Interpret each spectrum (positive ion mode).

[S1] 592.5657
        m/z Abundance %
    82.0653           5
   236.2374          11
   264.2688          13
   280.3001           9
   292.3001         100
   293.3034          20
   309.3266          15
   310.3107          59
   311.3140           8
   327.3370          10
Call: C38H73NO3, [M+H]+: Cer 20:1;O2/18:1 or an isomer (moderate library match). It comes off at 407 s.
Peak assignments: 264.2688: C18H34N+; 280.3001: C19H38N+; 292.3001: C20H38N+; 310.3107: C20H40NO+

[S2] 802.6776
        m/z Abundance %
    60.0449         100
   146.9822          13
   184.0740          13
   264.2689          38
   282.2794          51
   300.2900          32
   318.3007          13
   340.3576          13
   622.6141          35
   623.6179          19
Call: C46H92NO9+; most likely C46H91NO9 as [M+H]+. No structure assigned. (p = 0.97). It comes off at 412 s.
Peak assignments: 60.0449: C2H6NO+; 184.0740: C9H12O4+•; 264.2689: C18H34N+; 282.2794: C18H36NO+; 300.2900: C18H38NO2+; 318.3007: C18H40NO3+; 340.3576: C22H46NO+; 622.6141: C40H80NO3+

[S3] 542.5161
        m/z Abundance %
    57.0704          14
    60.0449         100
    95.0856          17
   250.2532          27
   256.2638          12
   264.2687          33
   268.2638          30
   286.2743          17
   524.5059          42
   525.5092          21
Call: C33H68NO4+; most likely C33H67NO4 as [M+H]+. No structure assigned. Class: Sphingolipids. (p = 0.95). It comes off at 412 s.
Peak assignments: 57.0704: C4H9+; 60.0449: C2H6NO+; 95.0856: C7H11+; 250.2532: C17H32N+; 256.2638: C16H34NO+; 264.2687: C18H34N+; 268.2638: C17H34NO+; 286.2743: C17H36NO2+; 524.5059: C33H66NO3+

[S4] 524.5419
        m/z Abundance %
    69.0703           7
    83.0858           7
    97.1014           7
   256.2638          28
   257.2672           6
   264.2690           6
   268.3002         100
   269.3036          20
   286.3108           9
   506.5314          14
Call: C34H70NO2+; most likely C34H69NO2 as [M+H]+. No structure assigned. (p = 0.93). It comes off at 420 s.
Ranked candidates for C34H69NO2 [M+H]+: N-[(2S,3R)-3-hydroxyoctadecan-2-yl]hexadecanamide, CCCCCCCCCCCCCCCC(=O)NC(C)C(O)CCCCCCCCCCCCCCC, p=28%; other, p=72%
Peak assignments: 69.0703: C5H9+; 83.0858: C6H11+; 97.1014: C7H13+; 256.2638: C16H34NO+; 264.2690: C18H34N+; 268.3002: C18H38N+; 286.3108: C18H40NO+; 506.5314: C34H68NO+

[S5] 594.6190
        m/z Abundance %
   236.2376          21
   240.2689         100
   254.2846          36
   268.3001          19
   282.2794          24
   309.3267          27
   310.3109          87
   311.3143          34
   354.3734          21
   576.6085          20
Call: Formula C39H79NO2 ([M+H]+), rings plus double bonds: 1. No structure assigned. It comes off at 429 s.
Peak assignments: 236.2376: C16H30N+; 240.2689: C16H34N+; 254.2846: C17H36N+; 268.3001: C18H38N+; 282.2794: C18H36NO+; 310.3109: C20H40NO+; 354.3734: C23H48NO+; 576.6085: C39H78NO+

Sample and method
Source: Mus musculus
MS platform: Q-Exactive
Material: feces
Dataset: assorted dataset
Keywords: hypoxia atherosclerosis sleep apnea
Accession: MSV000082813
